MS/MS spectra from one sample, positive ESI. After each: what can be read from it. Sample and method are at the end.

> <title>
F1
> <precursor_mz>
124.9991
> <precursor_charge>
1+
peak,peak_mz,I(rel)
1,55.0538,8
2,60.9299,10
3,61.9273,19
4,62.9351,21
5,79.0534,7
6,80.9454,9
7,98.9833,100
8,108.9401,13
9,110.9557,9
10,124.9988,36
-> Ion formula C2H6O4P+; adduct and structure open. May be an in-source fragment. Confidence 0.93. Observed at 16.9 min.
Annotated peaks: 98.9833 = H4O4P+ loss of C2H2; 124.9988 = C2H6O4P+ (precursor)

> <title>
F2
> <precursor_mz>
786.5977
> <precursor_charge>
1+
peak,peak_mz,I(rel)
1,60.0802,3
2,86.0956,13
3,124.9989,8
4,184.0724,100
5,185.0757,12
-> PC 36:2, C44H84NO8P, [M+H]+; phosphatidylcholine by its class-specific fragments. Observed at 16.9 min.
Annotated peaks: 86.0956 = C5H12N+; 124.9989 = C2H6O4P+; 184.0724 = C5H15NO4P+

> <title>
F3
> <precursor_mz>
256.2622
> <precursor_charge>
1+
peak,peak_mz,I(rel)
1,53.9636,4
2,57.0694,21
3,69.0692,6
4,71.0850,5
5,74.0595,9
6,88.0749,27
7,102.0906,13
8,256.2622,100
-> C16H33NO, [M+H]+: Palmitamide or an isomer (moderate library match). C(CCCCCCCCC)CCCCCC(N)=O Branching and double-bond position are not determined by this spectrum. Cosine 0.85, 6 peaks. Observed at 16.9 min.
Annotated peaks: 57.0694 = C4H9+ loss of C12H25NO; 69.0692 = C5H9+ loss of C11H25NO; 71.0850 = C5H11+ loss of C11H23NO; 74.0595 = C3H8NO+ loss of C13H26; 88.0749 = C4H10NO+ loss of C12H24; 102.0906 = C5H12NO+ loss of C11H22; 256.2622 = C16H34NO+ (precursor)

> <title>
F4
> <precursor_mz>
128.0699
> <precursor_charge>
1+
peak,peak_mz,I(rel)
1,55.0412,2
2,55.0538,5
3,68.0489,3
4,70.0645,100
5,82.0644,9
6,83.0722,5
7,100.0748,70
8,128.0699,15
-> Ion formula C6H10NO2+; adduct and structure open. Confidence 0.99. Observed at 16.9 min.
Annotated peaks: 55.0538 = C4H7+ loss of C2H3NO2; 70.0645 = C4H8N+ loss of C2H2O2; 82.0644 = C5H8N+ loss of CH2O2; 100.0748 = C5H10NO+ loss of CO; 128.0699 = C6H10NO2+ (precursor)
Ranked candidates for C6H9NO2 [M+H]+: 0.21 5,6,7,7a-tetrahydro-3H-pyrrolo[1,2-c][1,3]oxazol-1-one, O=C1OCN2CCCC12; 0.79 something else

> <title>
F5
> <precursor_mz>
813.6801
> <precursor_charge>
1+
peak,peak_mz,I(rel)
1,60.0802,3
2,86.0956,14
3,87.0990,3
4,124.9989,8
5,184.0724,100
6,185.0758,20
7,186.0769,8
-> Fragments are those of a sphingomyelin. Mass fits SM 42:2;O2, C47H93N2O6P, as [M+H]+. Observed at 16.9 min.
Annotated peaks: 86.0956 = C5H12N+; 124.9989 = C2H6O4P+; 184.0724 = C5H15NO4P+

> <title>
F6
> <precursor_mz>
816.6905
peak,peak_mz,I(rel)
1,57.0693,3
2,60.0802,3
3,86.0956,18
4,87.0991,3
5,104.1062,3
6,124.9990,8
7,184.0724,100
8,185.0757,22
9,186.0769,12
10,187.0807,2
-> Not annotated. Observed at 16.9 min.

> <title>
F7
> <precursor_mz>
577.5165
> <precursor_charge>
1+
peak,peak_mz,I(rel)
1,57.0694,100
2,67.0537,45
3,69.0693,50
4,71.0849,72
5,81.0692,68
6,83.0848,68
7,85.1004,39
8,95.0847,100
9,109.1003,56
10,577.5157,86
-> Best ion formula, uncertain: C37H69O4+. Observed at 16.9 min.
Annotated peaks: 57.0694 = C4H9+; 67.0537 = C5H7+; 69.0693 = C5H9+; 71.0849 = C5H11+; 81.0692 = C6H9+; 83.0848 = C6H11+; 85.1004 = C6H13+; 95.0847 = C7H11+; 109.1003 = C8H13+; 577.5157 = C37H69O4+ (precursor)

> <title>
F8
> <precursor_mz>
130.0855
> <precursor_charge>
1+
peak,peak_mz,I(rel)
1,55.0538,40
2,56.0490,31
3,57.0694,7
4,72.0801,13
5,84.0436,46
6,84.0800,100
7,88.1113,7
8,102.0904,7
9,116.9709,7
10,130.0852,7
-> Ion formula C6H12NO2+; adduct and structure open. Confidence 1.00. Observed at 16.9 min.
Annotated peaks: 55.0538 = C4H7+ loss of C2H5NO2; 56.0490 = C3H6N+ loss of C3H6O2; 57.0694 = C4H9+ loss of C2H3NO2; 72.0801 = C4H10N+ loss of C2H2O2; 84.0436 = C4H6NO+ loss of C2H6O; 84.0800 = C5H10N+ loss of CH2O2; 102.0904 = C5H12NO+ loss of CO; 130.0852 = C6H12NO2+ (precursor)

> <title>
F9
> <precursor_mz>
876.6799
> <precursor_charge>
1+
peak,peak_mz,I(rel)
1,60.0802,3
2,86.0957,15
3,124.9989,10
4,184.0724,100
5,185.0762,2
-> Lipid: PC O-44:6 (C52H94NO7P, [M+H]+). Observed at 17.0 min.
Annotated peaks: 86.0957 = C5H12N+; 124.9989 = C2H6O4P+; 184.0724 = C5H15NO4P+

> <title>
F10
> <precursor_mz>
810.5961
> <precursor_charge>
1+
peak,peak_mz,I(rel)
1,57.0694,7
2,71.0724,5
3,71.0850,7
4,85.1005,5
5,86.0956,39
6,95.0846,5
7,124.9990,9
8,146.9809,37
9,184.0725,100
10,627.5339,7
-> C46H85NO8P+; most likely C46H84NO8P as [M+H]+. No structure assigned. Class: Glycerophospholipids. Confidence 0.90. Observed at 17.0 min.
Annotated peaks: 57.0694 = C4H9+; 71.0850 = C5H11+; 85.1005 = C6H13+; 86.0956 = C5H12N+; 95.0846 = C7H11+; 124.9990 = C2H6O4P+; 184.0725 = C5H15NO4P+

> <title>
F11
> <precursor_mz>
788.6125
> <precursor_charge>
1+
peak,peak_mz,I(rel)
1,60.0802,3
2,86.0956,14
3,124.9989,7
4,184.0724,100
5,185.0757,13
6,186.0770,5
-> phosphatidylcholine; PC 36:1; C44H86NO8P; [M+H]+. Sum composition; the individual chains are not resolved. Observed at 17.0 min.
Annotated peaks: 86.0956 = C5H12N+; 124.9989 = C2H6O4P+; 184.0724 = C5H15NO4P+

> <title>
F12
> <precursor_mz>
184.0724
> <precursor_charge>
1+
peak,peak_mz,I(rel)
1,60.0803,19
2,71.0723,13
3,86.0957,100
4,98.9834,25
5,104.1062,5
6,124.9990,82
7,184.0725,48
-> Ion formula C5H15NO4P+; adduct and structure open. Confidence 1.00. Observed at 17.0 min.
Annotated peaks: 60.0803 = C3H10N+ loss of C2H5O4P; 86.0957 = C5H12N+ loss of H3PO4; 98.9834 = H4O4P+ loss of C5H11N; 104.1062 = C5H14NO+ loss of HPO3; 124.9990 = C2H6O4P+ loss of C3H9N; 184.0725 = C5H15NO4P+ (precursor)

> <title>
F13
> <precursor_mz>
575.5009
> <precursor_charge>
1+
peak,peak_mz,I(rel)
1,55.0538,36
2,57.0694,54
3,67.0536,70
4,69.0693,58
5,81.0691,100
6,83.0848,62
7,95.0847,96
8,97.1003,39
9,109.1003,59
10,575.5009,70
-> C37H67O4+; most likely C37H68O5 as [M+H-H2O]+. No structure assigned. Class: Glycerolipids. Confidence 0.94. Observed at 17.0 min.
Annotated peaks: 55.0538 = C4H7+; 57.0694 = C4H9+; 67.0536 = C5H7+; 69.0693 = C5H9+; 81.0691 = C6H9+; 83.0848 = C6H11+; 95.0847 = C7H11+; 97.1003 = C7H13+; 109.1003 = C8H13+; 575.5009 = C37H67O4+ (precursor)

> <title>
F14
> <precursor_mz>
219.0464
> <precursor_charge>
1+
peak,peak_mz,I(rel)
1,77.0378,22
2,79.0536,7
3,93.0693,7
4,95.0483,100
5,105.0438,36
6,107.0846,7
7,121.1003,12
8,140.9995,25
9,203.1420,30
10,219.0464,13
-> Best structure, with high confidence: Diphenylsulfone, O=S(=O)(c1ccccc1)c1ccccc1 (C12H10O2S, [M+H]+). Confidence 0.94. Observed at 17.0 min.
Annotated peaks: 77.0378 = C6H5+ phenyl; 79.0536 = C6H7+ (*c1ccccc1); 95.0483 = C6H7O+ loss of C6H4OS; 140.9995 = C6H5O2S+ (*S(=O)(=O)c1ccccc1); 219.0464 = C12H11O2S+ (precursor)
Ranked candidates for C12H10O2S [M+H]+: 0.94 Diphenylsulfone, O=S(=O)(c1ccccc1)c1ccccc1; 0.06 something else

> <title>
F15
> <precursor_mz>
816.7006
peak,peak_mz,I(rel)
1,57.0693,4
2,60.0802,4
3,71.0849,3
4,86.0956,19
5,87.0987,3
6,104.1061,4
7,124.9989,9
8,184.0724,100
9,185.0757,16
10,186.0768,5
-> Not annotated. Observed at 17.0 min.

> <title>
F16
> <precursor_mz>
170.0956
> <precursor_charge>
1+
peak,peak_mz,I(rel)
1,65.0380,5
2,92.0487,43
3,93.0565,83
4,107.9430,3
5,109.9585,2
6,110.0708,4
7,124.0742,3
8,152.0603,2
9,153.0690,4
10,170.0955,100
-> Ion formula C12H12N+; adduct and structure open. Class: Benzene and substituted derivatives. Confidence 1.00. Observed at 17.1 min.
Annotated peaks: 65.0380 = C5H5+ loss of C7H7N; 92.0487 = C6H6N+ loss of C6H6; 93.0565 = C6H7N+•; 153.0690 = C12H9+ loss of NH3; 170.0955 = C12H12N+ (precursor)

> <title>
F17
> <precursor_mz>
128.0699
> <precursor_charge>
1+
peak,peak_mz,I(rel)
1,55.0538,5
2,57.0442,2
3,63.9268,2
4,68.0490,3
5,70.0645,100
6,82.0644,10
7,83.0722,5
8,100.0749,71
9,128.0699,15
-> Ion formula C6H10NO2+; adduct and structure open. Confidence 0.99. Observed at 17.1 min.
Annotated peaks: 55.0538 = C4H7+ loss of C2H3NO2; 70.0645 = C4H8N+ loss of C2H2O2; 82.0644 = C5H8N+ loss of CH2O2; 100.0749 = C5H10NO+ loss of CO; 128.0699 = C6H10NO2+ (precursor)
Ranked candidates for C6H9NO2 [M+H]+: 0.21 5,6,7,7a-tetrahydro-3H-pyrrolo[1,2-c][1,3]oxazol-1-one, O=C1OCN2CCCC12; 0.79 something else

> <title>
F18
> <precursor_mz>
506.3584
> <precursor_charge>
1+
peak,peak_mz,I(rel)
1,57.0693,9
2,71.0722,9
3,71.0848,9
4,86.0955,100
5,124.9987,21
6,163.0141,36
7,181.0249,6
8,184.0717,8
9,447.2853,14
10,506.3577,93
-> Ion formula C26H53NO6P+; adduct and structure open. Class: Glycerophospholipids. Confidence 1.00. Observed at 17.1 min.
Annotated peaks: 57.0693 = C4H9+; 71.0848 = C5H11+; 86.0955 = C5H12N+; 124.9987 = C2H6O4P+; 163.0141 = C5H8O4P+; 181.0249 = C5H10O5P+; 184.0717 = C5H15NO4P+; 447.2853 = C23H44O6P+ loss of C3H9N; 506.3577 = C26H53NO6P+ (precursor)

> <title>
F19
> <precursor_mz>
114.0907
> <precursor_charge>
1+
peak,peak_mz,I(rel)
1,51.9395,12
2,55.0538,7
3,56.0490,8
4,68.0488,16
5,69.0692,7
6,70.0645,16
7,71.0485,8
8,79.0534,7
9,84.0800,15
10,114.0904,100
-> Ion formula C6H12NO+; adduct and structure open. Confidence 1.00. Observed at 17.1 min.
Annotated peaks: 55.0538 = C4H7+ loss of C2H5NO; 56.0490 = C3H6N+ loss of C3H6O; 68.0488 = C4H6N+ loss of C2H6O; 69.0692 = C5H9+ loss of CH3NO; 70.0645 = C4H8N+ loss of C2H4O; 71.0485 = C4H7O+ loss of C2H5N; 79.0534 = C6H7+ loss of H2O + NH3; 84.0800 = C5H10N+ loss of CH2O; 114.0904 = C6H12NO+ (precursor)

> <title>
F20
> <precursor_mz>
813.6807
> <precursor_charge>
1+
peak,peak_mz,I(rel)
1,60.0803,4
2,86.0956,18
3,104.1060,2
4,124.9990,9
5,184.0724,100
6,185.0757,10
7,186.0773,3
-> Lipid: SM 42:2;O2 (C47H93N2O6P, [M+H]+). Only the total of carbons and double bonds is known. Observed at 17.1 min.
Annotated peaks: 86.0956 = C5H12N+; 124.9990 = C2H6O4P+; 184.0724 = C5H15NO4P+

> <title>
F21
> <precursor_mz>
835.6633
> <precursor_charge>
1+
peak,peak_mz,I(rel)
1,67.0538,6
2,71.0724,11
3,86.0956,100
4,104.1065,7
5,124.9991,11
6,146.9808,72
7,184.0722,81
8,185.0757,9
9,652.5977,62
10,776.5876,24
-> C47H93N2NaO6P+; most likely C47H93N2O6P as [M+Na]+. No structure assigned. Class: Sphingolipids. Confidence 0.90. Observed at 17.1 min.
Annotated peaks: 67.0538 = C5H7+; 86.0956 = C5H12N+; 104.1065 = C5H14NO+; 146.9808 = C2H5NaO4P+; 776.5876 = C44H84NNaO6P+ loss of C3H9N

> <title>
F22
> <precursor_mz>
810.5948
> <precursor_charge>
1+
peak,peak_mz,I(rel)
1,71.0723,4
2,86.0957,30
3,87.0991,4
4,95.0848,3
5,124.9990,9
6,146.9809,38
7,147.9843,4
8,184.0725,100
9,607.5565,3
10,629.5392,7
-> C46H85NO8P+; most likely C46H84NO8P as [M+H]+. No structure assigned. Class: Glycerophospholipids. Confidence 0.91. Observed at 17.1 min.
Annotated peaks: 86.0957 = C5H12N+; 124.9990 = C2H6O4P+; 184.0725 = C5H15NO4P+

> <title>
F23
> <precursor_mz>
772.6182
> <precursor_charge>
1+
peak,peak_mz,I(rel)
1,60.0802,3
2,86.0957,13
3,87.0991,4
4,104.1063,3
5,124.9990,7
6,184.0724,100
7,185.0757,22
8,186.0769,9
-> Level 3: PC O-36:2 | C44H86NO7P | [M+H]+. Sum composition; the individual chains are not resolved. Observed at 17.1 min.
Annotated peaks: 86.0957 = C5H12N+; 124.9990 = C2H6O4P+; 184.0724 = C5H15NO4P+

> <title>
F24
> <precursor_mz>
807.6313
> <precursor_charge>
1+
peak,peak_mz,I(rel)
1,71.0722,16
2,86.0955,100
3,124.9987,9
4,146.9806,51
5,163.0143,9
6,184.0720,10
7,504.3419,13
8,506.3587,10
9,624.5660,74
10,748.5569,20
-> C45H89N2NaO6P+; most likely C45H89N2O6P as [M+Na]+. No structure assigned. Confidence 0.94. Observed at 17.1 min.
Annotated peaks: 86.0955 = C5H12N+; 146.9806 = C2H5NaO4P+; 504.3419 = C26H51NO6P+; 506.3587 = C26H53NO6P+; 748.5569 = C42H80NNaO6P+ loss of C3H9N

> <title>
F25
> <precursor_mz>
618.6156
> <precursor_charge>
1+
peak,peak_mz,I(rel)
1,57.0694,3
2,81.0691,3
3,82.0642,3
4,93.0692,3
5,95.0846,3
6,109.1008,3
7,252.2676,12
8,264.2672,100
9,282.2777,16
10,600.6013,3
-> Lipid: Cer 18:1;O2/23:0 (C41H81NO3, [M+H-H2O]+). Observed at 17.1 min.
Annotated peaks: 252.2676 = C17H34N+; 264.2672 = C18H34N+; 282.2777 = C18H36NO+

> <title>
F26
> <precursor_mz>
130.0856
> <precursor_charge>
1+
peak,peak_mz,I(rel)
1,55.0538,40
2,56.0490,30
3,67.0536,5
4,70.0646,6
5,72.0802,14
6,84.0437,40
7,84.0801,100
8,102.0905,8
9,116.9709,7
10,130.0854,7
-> Ion formula C6H12NO2+; adduct and structure open. Confidence 1.00. Observed at 17.1 min.
Annotated peaks: 55.0538 = C4H7+ loss of C2H5NO2; 56.0490 = C3H6N+ loss of C3H6O2; 67.0536 = C5H7+ loss of CH5NO2; 70.0646 = C4H8N+ loss of C2H4O2; 72.0802 = C4H10N+ loss of C2H2O2; 84.0437 = C4H6NO+ loss of C2H6O; 84.0801 = C5H10N+ loss of CH2O2; 102.0905 = C5H12NO+ loss of CO; 130.0854 = C6H12NO2+ (precursor)

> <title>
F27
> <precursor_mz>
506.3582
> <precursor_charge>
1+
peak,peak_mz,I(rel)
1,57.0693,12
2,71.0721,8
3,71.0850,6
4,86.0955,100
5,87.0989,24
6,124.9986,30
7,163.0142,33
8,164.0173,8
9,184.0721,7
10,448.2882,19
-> Ion formula C26H53NO6P+; adduct and structure open. Class: Glycerophospholipids. Confidence 0.97. Observed at 17.2 min.
Annotated peaks: 57.0693 = C4H9+; 71.0850 = C5H11+; 86.0955 = C5H12N+; 124.9986 = C2H6O4P+; 163.0142 = C5H8O4P+; 184.0721 = C5H15NO4P+

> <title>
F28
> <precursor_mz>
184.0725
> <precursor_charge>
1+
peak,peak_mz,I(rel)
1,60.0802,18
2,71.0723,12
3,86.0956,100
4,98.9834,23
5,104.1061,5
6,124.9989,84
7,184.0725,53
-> Ion formula C5H15NO4P+; adduct and structure open. Confidence 1.00. Observed at 17.2 min.
Annotated peaks: 60.0802 = C3H10N+ loss of C2H5O4P; 86.0956 = C5H12N+ loss of H3PO4; 98.9834 = H4O4P+ loss of C5H11N; 104.1061 = C5H14NO+ loss of HPO3; 124.9989 = C2H6O4P+ loss of C3H9N; 184.0725 = C5H15NO4P+ (precursor)

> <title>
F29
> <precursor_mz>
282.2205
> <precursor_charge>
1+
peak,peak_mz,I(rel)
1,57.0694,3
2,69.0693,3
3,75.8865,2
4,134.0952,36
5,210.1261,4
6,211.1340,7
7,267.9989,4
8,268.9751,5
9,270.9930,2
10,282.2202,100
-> Ion formula C20H28N+; adduct and structure open. Confidence 0.98. Observed at 17.2 min.
Annotated peaks: 57.0694 = C4H9+; 69.0693 = C5H9+; 134.0952 = C9H12N+ loss of C11H16; 210.1261 = C15H16N+ loss of C5H12; 211.1340 = C15H17N+•; 282.2202 = C20H28N+ (precursor)
Ranked candidates for C20H27N [M+H]+: 0.11 N-phenyl-4-(2,4,4-trimethylpentan-2-yl)aniline, CC(C)(C)CC(C)(C)c1ccc(Nc2ccccc2)cc1; 0.04 DBDPA, CC(C)(C)c1ccc(Nc2ccc(C(C)(C)C)cc2)cc1; 0.85 something else

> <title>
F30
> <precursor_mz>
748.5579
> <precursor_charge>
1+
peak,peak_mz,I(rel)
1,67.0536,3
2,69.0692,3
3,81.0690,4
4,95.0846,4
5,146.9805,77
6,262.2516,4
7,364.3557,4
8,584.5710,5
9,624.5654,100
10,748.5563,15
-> Not annotated. Observed at 17.2 min.

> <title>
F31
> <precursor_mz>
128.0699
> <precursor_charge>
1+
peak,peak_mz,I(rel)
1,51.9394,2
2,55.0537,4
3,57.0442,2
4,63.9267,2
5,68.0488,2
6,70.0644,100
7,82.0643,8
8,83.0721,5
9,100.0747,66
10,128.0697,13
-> Ion formula C6H10NO2+; adduct and structure open. Confidence 0.99. Observed at 17.3 min.
Annotated peaks: 55.0537 = C4H7+ loss of C2H3NO2; 70.0644 = C4H8N+ loss of C2H2O2; 82.0643 = C5H8N+ loss of CH2O2; 100.0747 = C5H10NO+ loss of CO; 128.0697 = C6H10NO2+ (precursor)
Ranked candidates for C6H9NO2 [M+H]+: 0.21 5,6,7,7a-tetrahydro-3H-pyrrolo[1,2-c][1,3]oxazol-1-one, O=C1OCN2CCCC12; 0.79 something else

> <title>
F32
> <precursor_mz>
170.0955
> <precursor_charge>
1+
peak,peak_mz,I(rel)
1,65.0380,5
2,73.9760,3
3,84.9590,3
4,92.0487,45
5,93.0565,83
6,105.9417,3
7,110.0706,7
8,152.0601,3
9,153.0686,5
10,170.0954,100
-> Ion formula C12H12N+; adduct and structure open. Confidence 1.00. Observed at 17.3 min.
Annotated peaks: 65.0380 = C5H5+ loss of C7H7N; 92.0487 = C6H6N+ loss of C6H6; 93.0565 = C6H7N+•; 153.0686 = C12H9+ loss of NH3; 170.0954 = C12H12N+ (precursor)

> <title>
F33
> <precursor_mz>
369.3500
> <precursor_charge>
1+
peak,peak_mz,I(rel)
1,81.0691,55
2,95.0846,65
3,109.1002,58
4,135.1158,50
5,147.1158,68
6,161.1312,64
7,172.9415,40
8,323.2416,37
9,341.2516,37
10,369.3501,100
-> Ion formula C27H45+; adduct and structure open. Class: Steroids and steroid derivatives. Confidence 1.00. Observed at 17.3 min.
Annotated peaks: 81.0691 = C6H9+; 95.0846 = C7H11+; 109.1002 = C8H13+; 135.1158 = C10H15+; 147.1158 = C11H15+; 161.1312 = C12H17+; 369.3501 = C27H45+ (precursor)

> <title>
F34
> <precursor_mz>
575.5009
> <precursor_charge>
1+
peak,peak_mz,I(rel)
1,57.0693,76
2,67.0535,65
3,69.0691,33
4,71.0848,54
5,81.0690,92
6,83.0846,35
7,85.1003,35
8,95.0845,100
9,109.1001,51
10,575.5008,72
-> C37H67O4+; most likely C37H68O5 as [M+H-H2O]+. No structure assigned. Class: Glycerolipids. Confidence 0.95. Observed at 17.3 min.
Annotated peaks: 57.0693 = C4H9+; 67.0535 = C5H7+; 69.0691 = C5H9+; 71.0848 = C5H11+; 81.0690 = C6H9+; 83.0846 = C6H11+; 85.1003 = C6H13+; 95.0845 = C7H11+; 109.1001 = C8H13+; 575.5008 = C37H67O4+ (precursor)

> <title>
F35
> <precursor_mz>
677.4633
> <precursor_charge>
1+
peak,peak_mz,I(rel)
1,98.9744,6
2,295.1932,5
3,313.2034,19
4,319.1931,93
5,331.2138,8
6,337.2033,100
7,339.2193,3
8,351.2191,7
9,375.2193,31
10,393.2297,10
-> No confident match or formula. Observed at 17.3 min.

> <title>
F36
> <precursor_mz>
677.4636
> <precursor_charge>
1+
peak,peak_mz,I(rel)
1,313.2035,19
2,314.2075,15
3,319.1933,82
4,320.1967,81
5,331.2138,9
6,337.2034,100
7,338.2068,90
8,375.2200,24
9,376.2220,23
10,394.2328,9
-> No confident match or formula. Observed at 17.3 min.

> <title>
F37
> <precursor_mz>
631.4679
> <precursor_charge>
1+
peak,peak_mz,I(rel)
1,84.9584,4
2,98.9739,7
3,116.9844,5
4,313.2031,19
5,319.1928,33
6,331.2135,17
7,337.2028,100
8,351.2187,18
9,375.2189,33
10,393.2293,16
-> Unknown. Observed at 17.3 min.

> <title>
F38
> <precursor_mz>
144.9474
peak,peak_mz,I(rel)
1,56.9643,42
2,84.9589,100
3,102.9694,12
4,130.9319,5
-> Not annotated. Observed at 17.4 min.

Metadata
MS platform: Orbitrap Fusion Lumos
Method: C18 HSS T3, positive mode
Run type: blank
Dataset: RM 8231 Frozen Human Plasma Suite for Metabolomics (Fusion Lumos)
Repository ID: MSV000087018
